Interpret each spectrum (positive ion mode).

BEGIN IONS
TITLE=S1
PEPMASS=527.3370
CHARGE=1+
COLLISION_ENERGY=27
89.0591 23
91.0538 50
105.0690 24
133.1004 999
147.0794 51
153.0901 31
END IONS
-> Main product ions: 147.0794 C10H11O+, 133.1004 C10H13+, 91.0538 C7H7+. Ion C32H47O6+, likely [M+H]+ of C32H46O6; structure open. Confidence 0.78. Eluted at 394 s.

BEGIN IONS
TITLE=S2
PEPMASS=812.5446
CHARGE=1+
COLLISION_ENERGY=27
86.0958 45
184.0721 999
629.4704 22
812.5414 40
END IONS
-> Peaks explained: 184.0721 C5H15NO4P+, 86.0958 C5H12N+. Composition C44H79NO10P+; not identified further. Class: Glycerophospholipids. Confidence 0.97. Eluted at 396 s.

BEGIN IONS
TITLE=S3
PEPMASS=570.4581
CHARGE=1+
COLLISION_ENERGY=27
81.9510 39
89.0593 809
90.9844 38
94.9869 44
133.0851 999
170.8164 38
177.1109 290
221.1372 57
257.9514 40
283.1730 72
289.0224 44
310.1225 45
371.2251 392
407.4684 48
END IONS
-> Peaks explained: 371.2251 C16H35O9+, 133.0851 C6H13O3+, 89.0593 C4H9O2+. Ion C29H64NO9+, likely [M+NH4]+ of C29H60O9; structure open. Class: Organooxygen compounds. Confidence 0.94. Eluted at 396 s.
Ranked candidates for C29H60O9 [M+NH4]+: CCCCCCCCCCCC(C)OCCOCCOCCOCCOCCOCCOCCOCCO: 26%; CCCCCCCCCCCCCOCCOCCOCCOCCOCCOCCOCCOCCO: 14%; CCCCCCCCCCC(CC)OCCOCCOCCOCCOCCOCCOCCOCCO (in silico): 4%; CCCCCCC(CCCCCC)OCCOCCOCCOCCOCCOCCOCCOCCO (in silico): 3%; none of these: 53%

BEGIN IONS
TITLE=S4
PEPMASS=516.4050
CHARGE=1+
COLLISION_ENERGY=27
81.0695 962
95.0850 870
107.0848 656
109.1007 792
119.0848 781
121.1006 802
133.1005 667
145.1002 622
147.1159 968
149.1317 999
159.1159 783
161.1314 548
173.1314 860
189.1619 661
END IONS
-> Main product ions: 149.1317 C11H17+, 147.1159 C11H15+, 81.0695 C6H9+. Ion C32H54NO4+, likely [M+NH4]+ of C32H50O4; structure open. Confidence 0.92. Eluted at 397 s.

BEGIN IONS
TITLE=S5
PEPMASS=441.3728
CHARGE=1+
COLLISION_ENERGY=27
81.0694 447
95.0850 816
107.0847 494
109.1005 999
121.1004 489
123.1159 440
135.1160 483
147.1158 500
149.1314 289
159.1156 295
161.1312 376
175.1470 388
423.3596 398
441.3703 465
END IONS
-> Main product ions: 147.1158 C11H15+, 135.1160 C10H15+, 121.1004 C9H13+, 109.1005 C8H13+, 107.0847 C8H11+, 95.0850 C7H11+. Ion C30H49O2+, likely [M+H]+ of C30H48O2; structure open. Confidence 0.81. Eluted at 398 s.
Ranked candidates for C30H48O2 [M+H]+: allobetulone, CC1(C)CCC23CCC4(C)C(CCC5C6(C)CCC(=O)C(C)(C)C6CCC54C)C2C1OC3: 8%; Canophyllal, CC1C(=O)CCC2C1(C)CCC1C2(C)CCC2(C)C3CC(C)(C)CCC3(C=O)CCC12C: 6%; none of these: 86%

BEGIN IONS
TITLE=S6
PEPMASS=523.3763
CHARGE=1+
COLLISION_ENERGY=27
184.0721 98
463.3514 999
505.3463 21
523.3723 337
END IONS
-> Ion C32H52NaO4+, likely [M+Na]+ of C32H52O4; structure open. Confidence 0.93. Eluted at 399 s.

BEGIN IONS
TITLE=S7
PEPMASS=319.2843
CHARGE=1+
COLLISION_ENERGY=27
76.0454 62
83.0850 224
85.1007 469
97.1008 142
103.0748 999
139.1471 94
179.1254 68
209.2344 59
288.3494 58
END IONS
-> Ion C18H39O4+, likely [M+H]+ of C18H38O4; structure open. Class: Organooxygen compounds. Confidence 0.94. Eluted at 399 s.
Ranked candidates for C18H38O4 [M+H]+: 1-[2-[2-(2-methoxyethoxy)ethoxy]ethoxy]undecane, CCCCCCCCCCCOCCOCCOCCOC: 11%; none of these: 89%

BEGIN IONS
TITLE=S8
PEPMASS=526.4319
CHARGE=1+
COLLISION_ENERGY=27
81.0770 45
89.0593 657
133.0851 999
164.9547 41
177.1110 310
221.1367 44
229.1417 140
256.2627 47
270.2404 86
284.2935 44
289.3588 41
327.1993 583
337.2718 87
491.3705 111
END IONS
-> Assigned ions: 327.1993 C14H31O8+, 284.2935 C18H38NO+, 270.2404 C16H32NO2+, 256.2627 C16H34NO+, 229.1417 C12H21O4+. Ion C27H60NO8+, likely [M+NH4]+ of C27H56O8; structure open. Class: Organooxygen compounds. Confidence 0.95. Eluted at 400 s.
Ranked candidates for C27H56O8 [M+NH4]+: CCCCCCCCCCCCCOCCOCCOCCOCCOCCOCCOCCO: 19%; CCCCCCCCCCCC(C)OCCOCCOCCOCCOCCOCCOCCO (in silico): 10%; none of these: 71%

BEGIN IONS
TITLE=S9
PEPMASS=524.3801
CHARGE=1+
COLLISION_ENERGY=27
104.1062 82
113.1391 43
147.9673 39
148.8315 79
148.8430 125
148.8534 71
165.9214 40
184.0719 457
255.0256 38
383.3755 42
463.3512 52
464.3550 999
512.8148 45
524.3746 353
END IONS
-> No annotation. Eluted at 400 s.

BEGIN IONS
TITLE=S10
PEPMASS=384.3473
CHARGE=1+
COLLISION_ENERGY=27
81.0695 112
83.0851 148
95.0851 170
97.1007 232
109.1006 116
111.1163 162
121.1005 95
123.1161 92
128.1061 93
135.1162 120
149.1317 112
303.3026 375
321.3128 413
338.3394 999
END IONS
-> Assigned ions: 338.3394 C22H44NO+, 321.3128 C22H41O+, 303.3026 C22H39+, 97.1007 C7H13+. Ion C23H46NO3+, likely [M+H]+ of C23H45NO3; structure open. Confidence 0.93. Eluted at 401 s.
Ranked candidates for C23H45NO3 [M+H]+: 23-amino-23-oxotricosanoic acid, NC(=O)CCCCCCCCCCCCCCCCCCCCCC(=O)O: 13%; none of these: 87%

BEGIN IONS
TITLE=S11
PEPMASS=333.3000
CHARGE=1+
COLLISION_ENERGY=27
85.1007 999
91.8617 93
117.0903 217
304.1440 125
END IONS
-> Peaks explained: 117.0903 C6H13O2+, 85.1007 C6H13+. Composition C19H41O4+; not identified further. Confidence 0.93. Eluted at 401 s.
Ranked candidates for C19H40O4 [M+H]+: 2-[2-[2-(2-propylheptoxy)propoxy]propoxy]propan-1-ol, CCCCCC(CCC)COC(C)COC(C)COC(C)CO: 6%; 2-[2-(2-decoxypropoxy)propoxy]propan-1-ol, CCCCCCCCCCOC(C)COC(C)COC(C)CO: 5%; 2-[2-(2-tridecoxyethoxy)ethoxy]ethanol, CCCCCCCCCCCCCOCCOCCOCCO: 3%; none of these: 86%

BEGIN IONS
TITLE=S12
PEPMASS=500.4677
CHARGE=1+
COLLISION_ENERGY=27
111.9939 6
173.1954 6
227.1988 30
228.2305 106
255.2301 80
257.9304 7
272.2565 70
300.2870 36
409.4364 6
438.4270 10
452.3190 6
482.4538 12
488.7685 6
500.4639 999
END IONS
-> Best ion formula, uncertain: C30H62NO4+. Confidence 0.53. Eluted at 402 s.

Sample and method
Organism: Helicoverpa armigera
Acquired on: Thermo Fusion Tribrid Orbitrap
Study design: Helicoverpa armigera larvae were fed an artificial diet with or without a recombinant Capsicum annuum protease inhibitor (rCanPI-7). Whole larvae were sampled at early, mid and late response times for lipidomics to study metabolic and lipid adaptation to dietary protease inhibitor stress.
Sample metadata: medium: artificial diet; material: whole larvae; time: early response (0.5-6 h); treatment: artificial diet with rCanPI-7 protease inhibitor; method: positive mode
Title: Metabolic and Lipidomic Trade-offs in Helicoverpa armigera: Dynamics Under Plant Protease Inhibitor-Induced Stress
